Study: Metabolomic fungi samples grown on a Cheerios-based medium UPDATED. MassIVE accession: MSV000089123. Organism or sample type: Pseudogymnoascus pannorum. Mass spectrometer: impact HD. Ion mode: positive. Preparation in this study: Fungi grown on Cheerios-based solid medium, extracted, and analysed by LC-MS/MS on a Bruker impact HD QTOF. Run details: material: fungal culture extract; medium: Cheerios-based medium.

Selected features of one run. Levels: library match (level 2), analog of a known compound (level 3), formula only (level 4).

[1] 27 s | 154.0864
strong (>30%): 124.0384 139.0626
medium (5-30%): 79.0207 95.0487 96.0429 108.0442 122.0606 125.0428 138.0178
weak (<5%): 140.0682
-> C8H12NO2+; most likely C8H11NO2 as [M+H]+. No structure assigned. Likely class: Benzene and substituted derivatives. Confidence 0.97.
Peak formulas, by exact mass: 95.0487 C6H7O+ (loss of C2H5NO) | 108.0442 C6H6NO+ (loss of C2H6O) | 124.0384 C6H6NO2+ (loss of C2H6) | 139.0626 C7H9NO2+•
Candidates for C8H11NO2 [M+H]+, with the chance of each: 2,5-dimethoxyaniline, COc1ccc(OC)c(N)c1, p=37% | 2,4-dimethoxyaniline, COc1ccc(N)c(OC)c1, p=19% | none of these, p=44%

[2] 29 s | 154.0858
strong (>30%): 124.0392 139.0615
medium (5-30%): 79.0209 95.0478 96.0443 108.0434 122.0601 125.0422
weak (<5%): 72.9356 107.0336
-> C8H12NO2+; most likely C8H11NO2 as [M+H]+. No structure assigned. Likely class: Benzene and substituted derivatives. Confidence 0.99.
Peak formulas, by exact mass: 96.0443 C5H6NO+ (loss of C3H6O) | 108.0434 C6H6NO+ (loss of C2H6O) | 122.0601 C7H8NO+ (loss of CH4O) | 124.0392 C6H6NO2+ (loss of C2H6) | 139.0615 C7H9NO2+•
Candidates for C8H11NO2 [M+H]+, with the chance of each: 2,5-dimethoxyaniline, COc1ccc(OC)c(N)c1, p=37% | 2,4-dimethoxyaniline, COc1ccc(N)c(OC)c1, p=19% | none of these, p=44%

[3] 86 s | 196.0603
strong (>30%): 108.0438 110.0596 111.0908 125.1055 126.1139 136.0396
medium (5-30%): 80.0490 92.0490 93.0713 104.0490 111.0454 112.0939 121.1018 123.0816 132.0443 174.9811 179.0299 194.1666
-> C9H10NO4+; most likely C9H9NO4 as [M+H]+. No structure assigned. Confidence 0.98.
Peak formulas, by exact mass: 80.0490 C5H6N+ (loss of C4H4O4) | 92.0490 C6H6N+ (loss of C3H4O4) | 104.0490 C7H6N+ (loss of C2H4O4) | 108.0438 C6H6NO+ (loss of C3H4O3) | 110.0596 C6H8NO+ (loss of C3H2O3) | 132.0443 C8H6NO+ (loss of CH2O2 + H2O) | 136.0396 C7H6NO2+ (loss of C2H4O2)

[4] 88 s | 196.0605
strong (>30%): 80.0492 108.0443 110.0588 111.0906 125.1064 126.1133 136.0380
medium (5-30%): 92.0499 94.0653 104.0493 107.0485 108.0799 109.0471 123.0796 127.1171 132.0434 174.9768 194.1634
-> C9H10NO4+; most likely C9H9NO4 as [M+H]+. No structure assigned. Confidence 0.99.
Peak formulas, by exact mass: 80.0492 C5H6N+ (loss of C4H4O4) | 92.0499 C6H6N+ (loss of C3H4O4) | 94.0653 C6H8N+ (loss of C3H2O4) | 104.0493 C7H6N+ (loss of C2H4O4) | 107.0485 C7H7O+ (loss of C2H3NO3) | 108.0443 C6H6NO+ (loss of C3H4O3) | 108.0799 C7H10N+ (loss of C2O4) | 110.0588 C6H8NO+ (loss of C3H2O3) | 132.0434 C8H6NO+ (loss of CH2O2 + H2O) | 136.0380 C7H6NO2+ (loss of C2H4O2)

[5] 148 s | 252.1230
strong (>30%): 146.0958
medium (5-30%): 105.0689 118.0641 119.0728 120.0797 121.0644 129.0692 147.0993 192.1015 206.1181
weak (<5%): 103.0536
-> C13H18NO4+; most likely C13H17NO4 as [M+H]+. No structure assigned. Likely class: Carboxylic acids and derivatives. Confidence 1.00.
Peak formulas, by exact mass: 103.0536 C8H7+ (loss of C5H11NO4) | 105.0689 C8H9+ (loss of C5H9NO4) | 118.0641 C8H8N+ (loss of C5H10O4) | 119.0728 C8H9N+• | 120.0797 C8H10N+ (loss of C5H8O4) | 121.0644 C8H9O+ (loss of C5H9NO3) | 129.0692 C10H9+ (loss of C3H9NO4) | 146.0958 C10H12N+ (loss of C3H6O4) | 192.1015 C11H14NO2+ (loss of C2H4O2)
Candidates for C13H17NO4 [M+H]+, with the chance of each: 1-methyl hydrogen 3-phenyl-2(s),2'(s)-iminodipropionate, COC(=O)C(Cc1ccccc1)NC(C)C(=O)O, p=24% | none of these, p=76%

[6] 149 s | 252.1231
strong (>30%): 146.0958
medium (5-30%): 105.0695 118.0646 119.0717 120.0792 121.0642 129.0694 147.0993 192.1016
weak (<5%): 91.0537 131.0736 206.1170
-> C13H18NO4+; most likely C13H17NO4 as [M+H]+. No structure assigned. Likely class: Carboxylic acids and derivatives. Confidence 1.00.
Peak formulas, by exact mass: 91.0537 C7H7+ (loss of C6H11NO4) | 105.0695 C8H9+ (loss of C5H9NO4) | 118.0646 C8H8N+ (loss of C5H10O4) | 119.0717 C8H9N+• | 121.0642 C8H9O+ (loss of C5H9NO3) | 129.0694 C10H9+ (loss of C3H9NO4) | 146.0958 C10H12N+ (loss of C3H6O4) | 192.1016 C11H14NO2+ (loss of C2H4O2) | 206.1170 C12H16NO2+ (loss of CH2O2)
Candidates for C13H17NO4 [M+H]+, with the chance of each: 1-methyl hydrogen 3-phenyl-2(s),2'(s)-iminodipropionate, COC(=O)C(Cc1ccccc1)NC(C)C(=O)O, p=24% | none of these, p=76%

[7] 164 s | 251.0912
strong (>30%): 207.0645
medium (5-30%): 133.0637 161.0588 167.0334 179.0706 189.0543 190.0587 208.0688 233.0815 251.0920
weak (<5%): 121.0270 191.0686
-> C13H15O5+; most likely C13H14O5 as [M+H]+. No structure assigned. Likely class: Benzopyrans. Confidence 0.99.
Peak formulas, by exact mass: 121.0270 C7H5O2+ (loss of C6H10O3) | 133.0637 C9H9O+ (loss of C4H6O4) | 161.0588 C10H9O2+ (loss of C3H6O3) | 167.0334 C8H7O4+ (loss of C5H8O) | 189.0543 C11H9O3+ (loss of C2H6O2) | 191.0686 C11H11O3+ (loss of C2H4O2) | 207.0645 C11H11O4+ (loss of C2H4O) | 251.0920 C13H15O5+ precursor
Candidates for C13H14O5 [M+H]+, with the chance of each: 2-(2'-hydroxypropyl)-5-methyl-7,8-dihydroxy-chromone, Cc1cc(O)c(O)c2oc(CC(C)O)cc(=O)c12, p=24% | none of these, p=76%

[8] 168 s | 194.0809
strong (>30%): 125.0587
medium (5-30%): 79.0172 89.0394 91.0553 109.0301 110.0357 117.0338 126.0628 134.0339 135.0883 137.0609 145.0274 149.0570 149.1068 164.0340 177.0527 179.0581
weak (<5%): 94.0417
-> Ion formula C10H12NO3+; adduct and structure open. Confidence 0.93.
Peak formulas, by exact mass: 79.0172 C5H3O+ (loss of C5H9NO2) | 110.0357 C6H6O2+• | 117.0338 C8H5O+ (loss of C2H7NO2) | 125.0587 C7H9O2+ (loss of C3H3NO) | 145.0274 C9H5O2+ (loss of CH7NO) | 164.0340 C8H6NO3+ (loss of C2H6)

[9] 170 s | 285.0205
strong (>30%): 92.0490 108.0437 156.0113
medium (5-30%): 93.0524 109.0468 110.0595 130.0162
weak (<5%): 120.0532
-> Neutral formula C10H9ClN4O2S ([M+H]+); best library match Sulfachloropyridazine, SMILES Nc1ccc(S(=O)(=O)Nc2ccc(Cl)nn2)cc1. Isomers are not excluded. Compound class: Benzene and substituted derivatives.
Peak formulas, by exact mass: 92.0490 C6H6N+ (loss of C4H4ClN3O2S) | 108.0437 C6H6NO+ (loss of C4H4ClN3OS) | 110.0595 C6H8NO+ (loss of C4H2ClN3OS) | 130.0162 C4H5ClN3+ (loss of C6H5NO2S) | 156.0113 C6H6NO2S+ (loss of C4H4ClN3)

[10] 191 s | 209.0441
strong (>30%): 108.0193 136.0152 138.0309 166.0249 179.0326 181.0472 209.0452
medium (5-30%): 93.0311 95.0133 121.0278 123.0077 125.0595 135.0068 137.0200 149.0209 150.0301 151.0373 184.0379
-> Ion formula C10H9O5+; adduct and structure open. Confidence 1.00.
Peak formulas, by exact mass: 95.0133 C5H3O2+ (loss of C5H6O3) | 108.0193 C6H4O2+• | 121.0278 C7H5O2+ (loss of C3H4O3) | 125.0595 C7H9O2+ (loss of C3O3) | 136.0152 C7H4O3+• | 138.0309 C7H6O3+• | 150.0301 C8H6O3+• | 166.0249 C8H6O4+• | 179.0326 C9H7O4+ (loss of CH2O) | 209.0452 C10H9O5+ precursor
Candidates, with the chance of each: 5,6-dimethoxy-1-benzofuran-4,7-dione, COC1=C(OC)C(=O)c2occc2C1=O as [M+H]+, p=10% | COC(=O)c1cc(O)cc(OC)c1C(=O)O as [M+H-H2O]+ (in silico), p=9% | 4,6-dimethoxy-1-benzofuran-2,3-dione, COc1cc(OC)c2c(c1)OC(=O)C2=O as [M+H]+, p=6% | none of these, p=75%

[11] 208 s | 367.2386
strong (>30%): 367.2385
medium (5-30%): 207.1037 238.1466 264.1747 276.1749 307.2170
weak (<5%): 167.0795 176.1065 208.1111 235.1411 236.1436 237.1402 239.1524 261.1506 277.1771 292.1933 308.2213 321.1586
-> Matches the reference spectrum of Fumigaclavine C. Formula C23H30N2O2, ion [M+H]+, structure C=CC(C)(C)c1[nH]c2cccc3c2c1CC1C3C(OC(C)=O)C(C)CN1C. Stereochemistry is not determined. Compound class: Alkaloids and derivatives / Ergoline and derivatives.
Peak formulas, by exact mass: 207.1037 C15H13N+• | 208.1111 C15H14N+ (loss of C8H17NO2) | 236.1436 C17H18N+ (loss of C6H13NO2) | 238.1466 C16H18N2+• | 261.1506 C19H19N+• | 264.1747 C19H22N+ (loss of C4H9NO2) | 276.1749 C20H22N+ (loss of C3H9NO2) | 292.1933 C20H24N2+• | 307.2170 C21H27N2+ (loss of C2H4O2) | 367.2385 C23H31N2O2+ precursor

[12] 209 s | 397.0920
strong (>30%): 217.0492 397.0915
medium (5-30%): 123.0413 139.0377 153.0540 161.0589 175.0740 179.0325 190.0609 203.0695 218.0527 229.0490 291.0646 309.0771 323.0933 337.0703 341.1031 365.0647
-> C21H17O8+; most likely C21H16O8 as [M+H]+. No structure assigned. Confidence 0.96.
Peak formulas, by exact mass: 139.0377 C7H7O3+ | 153.0540 C8H9O3+ | 161.0589 C10H9O2+ | 175.0740 C11H11O2+ | 179.0325 C9H7O4+ | 203.0695 C12H11O3+ (loss of C9H6O5) | 217.0492 C12H9O4+ (loss of C9H8O4) | 229.0490 C13H9O4+ (loss of C8H8O4) | 291.0646 C18H11O4+ (loss of C3H6O4) | 337.0703 C19H13O6+ (loss of C2H4O2) | 365.0647 C20H13O7+ (loss of CH4O) | 397.0915 C21H17O8+ precursor

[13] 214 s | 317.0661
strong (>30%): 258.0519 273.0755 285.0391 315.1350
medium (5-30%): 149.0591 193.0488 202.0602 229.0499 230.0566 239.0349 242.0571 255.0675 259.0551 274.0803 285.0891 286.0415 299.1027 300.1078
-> Ion formula C16H13O7+; adduct and structure open. Confidence 1.00.
Peak formulas, by exact mass: 149.0591 C9H9O2+ (loss of C7H4O5) | 193.0488 C10H9O4+ (loss of C6H4O3) | 229.0499 C13H9O4+ (loss of C3H4O3) | 230.0566 C13H10O4+• | 242.0571 C14H10O4+• | 258.0519 C14H10O5+• | 273.0755 C15H13O5+ (loss of CO2) | 285.0391 C15H9O6+ (loss of CH4O)

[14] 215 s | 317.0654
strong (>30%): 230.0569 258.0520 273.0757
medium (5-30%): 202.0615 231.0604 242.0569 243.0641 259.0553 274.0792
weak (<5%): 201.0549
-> Ion formula C16H13O7+; adduct and structure open. Confidence 1.00.
Peak formulas, by exact mass: 201.0549 C12H9O3+ (loss of C4H4O4) | 230.0569 C13H10O4+• | 242.0569 C14H10O4+• | 243.0641 C14H11O4+ (loss of C2H2O3) | 258.0520 C14H10O5+• | 273.0757 C15H13O5+ (loss of CO2)

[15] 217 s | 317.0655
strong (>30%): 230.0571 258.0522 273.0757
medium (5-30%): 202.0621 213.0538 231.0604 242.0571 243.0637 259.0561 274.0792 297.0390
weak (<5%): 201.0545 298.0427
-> Ion formula C16H13O7+; adduct and structure open. Confidence 1.00.
Peak formulas, by exact mass: 201.0545 C12H9O3+ (loss of C4H4O4) | 213.0538 C13H9O3+ (loss of C3H4O4) | 230.0571 C13H10O4+• | 242.0571 C14H10O4+• | 243.0637 C14H11O4+ (loss of C2H2O3) | 258.0522 C14H10O5+• | 273.0757 C15H13O5+ (loss of CO2)

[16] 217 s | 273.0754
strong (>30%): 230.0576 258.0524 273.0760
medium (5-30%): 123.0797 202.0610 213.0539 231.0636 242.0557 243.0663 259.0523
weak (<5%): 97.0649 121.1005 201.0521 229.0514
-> Ion formula C15H13O5+; adduct and structure open. Likely class: Benzopyrans. May be an in-source fragment. Confidence 1.00. Possibly an in-source product of 13.
Peak formulas, by exact mass: 202.0610 C12H10O3+• | 213.0539 C13H9O3+ (loss of C2H4O2) | 230.0576 C13H10O4+• | 242.0557 C14H10O4+• | 258.0524 C14H10O5+• | 273.0760 C15H13O5+ precursor

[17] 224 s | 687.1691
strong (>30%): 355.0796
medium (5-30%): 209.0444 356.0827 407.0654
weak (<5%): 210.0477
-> Ion formula C34H32NaO14+; adduct and structure open. Likely class: Benzene and substituted derivatives. Confidence 0.98.
Peak formulas, by exact mass: 209.0444 C10H9O5+ | 355.0796 C19H15O7+

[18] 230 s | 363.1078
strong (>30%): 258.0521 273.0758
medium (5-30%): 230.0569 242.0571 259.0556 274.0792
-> C18H19O8+; most likely C18H18O8 as [M+H]+. No structure assigned. Likely class: Benzene and substituted derivatives. Confidence 0.99.
Peak formulas, by exact mass: 258.0521 C14H10O5+• | 273.0758 C15H13O5+ (loss of C3H6O3)
Candidates for C18H18O8 [M+H]+, with the chance of each: CCOC(=O)c1c(O)cc(C)cc1Oc1c(OC)cc(O)cc1C(=O)O (in silico), p=12% | methyl asterrate, COC(=O)c1cc(O)cc(OC)c1Oc1cc(C)cc(O)c1C(=O)OC, p=3% | none of these, p=85%

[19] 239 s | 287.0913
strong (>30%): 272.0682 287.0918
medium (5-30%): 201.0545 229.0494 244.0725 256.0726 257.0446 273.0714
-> Ion formula C16H15O5+; adduct and structure open. Confidence 1.00.
Peak formulas, by exact mass: 201.0545 C12H9O3+ (loss of C4H6O2) | 229.0494 C13H9O4+ (loss of C3H6O) | 257.0446 C14H9O5+ (loss of C2H6) | 272.0682 C15H12O5+• | 287.0918 C16H15O5+ precursor

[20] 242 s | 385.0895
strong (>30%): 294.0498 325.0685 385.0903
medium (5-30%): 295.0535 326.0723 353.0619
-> Neutral formula C18H18O8 ([M+Na]+); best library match methyl asterrate, SMILES COC(=O)c1cc(O)cc(OC)c1Oc1cc(C)cc(O)c1C(=O)OC. Belongs to Benzenoids / Benzene and substituted derivatives.
Peak formulas, by exact mass: 353.0619 C17H14NaO7+ (loss of CH4O) | 385.0903 C18H18NaO8+ precursor

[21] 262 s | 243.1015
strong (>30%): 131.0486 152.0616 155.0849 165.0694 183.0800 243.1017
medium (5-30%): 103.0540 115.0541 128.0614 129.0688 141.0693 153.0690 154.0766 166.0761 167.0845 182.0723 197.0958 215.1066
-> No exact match. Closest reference: Desmethoxyyangonin, COc1cc(C=Cc2ccccc2)oc(=O)c1 ([M+H]+ 229.0859), shifted by +14.0157 (+CH2). Formula C15H14O3, [M+H]+. Reads as one more CH2 (methylated form or homolog). Treat the relationship as a lead only.
Peak formulas, by exact mass: 103.0540 C8H7+ (loss of C7H8O3) | 115.0541 C9H7+ (loss of C6H8O3) | 128.0614 C10H8+• | 129.0688 C10H9+ (loss of C5H6O3) | 131.0486 C9H7O+ (loss of C6H8O2) | 141.0693 C11H9+ (loss of C4H6O3) | 152.0616 C12H8+• | 153.0690 C12H9+ (loss of C3H6O3) | 154.0766 C12H10+• | 155.0849 C12H11+ (loss of C3H4O3) | 165.0694 C13H9+ (loss of C2H6O3) | 167.0845 C13H11+ (loss of C2H4O3) | 182.0723 C13H10O+• | 183.0800 C13H11O+ (loss of C2H4O2) | 197.0958 C14H13O+ (loss of CH2O2) | 215.1066 C14H15O2+ (loss of CO) | 243.1017 C15H15O3+ precursor

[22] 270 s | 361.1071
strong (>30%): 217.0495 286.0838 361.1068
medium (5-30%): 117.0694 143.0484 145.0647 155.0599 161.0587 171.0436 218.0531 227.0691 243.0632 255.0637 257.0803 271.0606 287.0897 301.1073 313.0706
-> C22H17O5+; most likely C22H16O5 as [M+H]+. No structure assigned. Confidence 0.91.
Peak formulas, by exact mass: 117.0694 C9H9+ | 143.0484 C10H7O+ | 145.0647 C10H9O+ | 161.0587 C10H9O2+ | 171.0436 C11H7O2+ (loss of C11H10O3) | 217.0495 C12H9O4+ (loss of C10H8O) | 227.0691 C14H11O3+ (loss of C8H6O2) | 243.0632 C14H11O4+ (loss of C8H6O) | 255.0637 C15H11O4+ (loss of C7H6O) | 257.0803 C15H13O4+ (loss of C7H4O) | 286.0838 C16H14O5+• | 361.1068 C22H17O5+ precursor

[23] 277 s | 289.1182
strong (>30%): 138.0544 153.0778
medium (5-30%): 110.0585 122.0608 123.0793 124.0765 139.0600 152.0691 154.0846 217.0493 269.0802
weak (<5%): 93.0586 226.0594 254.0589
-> C15H17N2O4+; most likely C15H16N2O4 as [M+H]+. No structure assigned. Confidence 0.92.
Peak formulas, by exact mass: 138.0544 C7H8NO2+ (loss of C8H9NO2) | 152.0691 C8H10NO2+ (loss of C7H7NO2) | 153.0778 C8H11NO2+• | 217.0493 C12H9O4+ (loss of C3H8N2)

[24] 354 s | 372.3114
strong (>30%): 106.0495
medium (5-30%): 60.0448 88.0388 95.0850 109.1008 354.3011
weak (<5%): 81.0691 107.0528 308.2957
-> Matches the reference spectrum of Ser-C18:0. Formula C21H41NO4, ion [M+H]+, structure CCCCCCCCCCCCCCCCCC(=O)NC(CO)C(=O)O. Branching and double-bond position are not determined by this spectrum.
Peak formulas, by exact mass: 81.0691 C6H9+ | 88.0388 C3H6NO2+ | 95.0850 C7H11+ | 106.0495 C3H8NO3+ | 109.1008 C8H13+

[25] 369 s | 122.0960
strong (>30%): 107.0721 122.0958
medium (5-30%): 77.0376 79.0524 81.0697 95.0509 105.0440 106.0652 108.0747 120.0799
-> Ion formula C8H12N+; adduct and structure open. Likely class: Pyridines and derivatives. Confidence 1.00.
Peak formulas, by exact mass: 77.0376 C6H5+ (loss of C2H7N) | 81.0697 C6H9+ (loss of C2H3N) | 106.0652 C7H8N+ (loss of CH4) | 107.0721 C7H9N+• | 122.0958 C8H12N+ precursor

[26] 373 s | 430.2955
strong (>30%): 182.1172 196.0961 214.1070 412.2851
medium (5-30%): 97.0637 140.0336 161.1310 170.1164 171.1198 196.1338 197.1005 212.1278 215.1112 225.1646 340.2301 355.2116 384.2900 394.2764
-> [M+H]+ of C26H39NO4; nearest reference CCC(C)c1c(O)c(C(=O)C2C3C(C)CC(C)CC3C=CC2C2(C)OC2C)c(O)n1C, or a close isomer.
Peak formulas, by exact mass: 97.0637 C6H9O+ | 140.0336 C6H6NO3+ | 161.1310 C12H17+ | 170.1164 C9H16NO2+ | 182.1172 C10H16NO2+ | 196.0961 C10H14NO3+ | 214.1070 C10H16NO4+ | 384.2900 C25H38NO2+ (loss of CH2O2) | 412.2851 C26H38NO3+ (loss of H2O)

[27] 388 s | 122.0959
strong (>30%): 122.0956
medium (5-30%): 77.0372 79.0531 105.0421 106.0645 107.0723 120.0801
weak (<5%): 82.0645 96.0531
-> C8H12N+; most likely C8H11N as [M+H]+. No structure assigned. Confidence 0.88.
Peak formulas, by exact mass: 79.0531 C6H7+ (loss of C2H5N) | 82.0645 C5H8N+ (loss of C3H4) | 106.0645 C7H8N+ (loss of CH4) | 107.0723 C7H9N+• | 122.0956 C8H12N+ precursor
Candidates for C8H11N [M+H]+, with the chance of each: 2,4,6-Trimethylpyridine, Cc1cc(C)nc(C)c1, p=21% | 3,5-Xylidine, Cc1cc(C)cc(N)c1, p=4% | 2,3-Xylidine, Cc1cccc(N)c1C, p=3% | 2,4-Dimethylaniline, Cc1ccc(N)c(C)c1, p=3% | none of these, p=69%

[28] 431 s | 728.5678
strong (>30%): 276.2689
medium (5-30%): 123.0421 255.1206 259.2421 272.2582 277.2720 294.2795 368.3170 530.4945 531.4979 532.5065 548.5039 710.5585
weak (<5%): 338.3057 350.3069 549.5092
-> Lipid HexCer 35:2;O3 (C41H77NO9, [M+H]+); chains and positions are not fixed. Confidence 0.94.
Peak formulas, by exact mass: 255.1206 C13H19O5+ | 259.2421 C19H31+ | 272.2582 C16H34NO2+ | 276.2689 C19H34N+ | 294.2795 C19H36NO+ | 338.3057 C21H40NO2+ | 532.5065 C35H66NO2+ (loss of C6H12O7) | 548.5039 C35H66NO3+ (loss of C6H12O6)

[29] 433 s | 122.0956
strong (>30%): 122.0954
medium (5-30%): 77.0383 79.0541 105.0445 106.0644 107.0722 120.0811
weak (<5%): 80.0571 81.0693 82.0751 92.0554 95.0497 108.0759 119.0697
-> Ion formula C8H12N+; adduct and structure open. Confidence 0.92.
Peak formulas, by exact mass: 77.0383 C6H5+ (loss of C2H7N) | 79.0541 C6H7+ (loss of C2H5N) | 81.0693 C6H9+ (loss of C2H3N) | 106.0644 C7H8N+ (loss of CH4) | 107.0722 C7H9N+• | 122.0954 C8H12N+ precursor

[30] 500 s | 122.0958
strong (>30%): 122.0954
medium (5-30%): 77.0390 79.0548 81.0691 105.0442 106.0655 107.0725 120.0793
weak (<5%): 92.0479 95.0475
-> Ion formula C8H12N+; adduct and structure open. Confidence 0.92.
Peak formulas, by exact mass: 77.0390 C6H5+ (loss of C2H7N) | 79.0548 C6H7+ (loss of C2H5N) | 81.0691 C6H9+ (loss of C2H3N) | 106.0655 C7H8N+ (loss of CH4) | 107.0725 C7H9N+• | 122.0954 C8H12N+ precursor
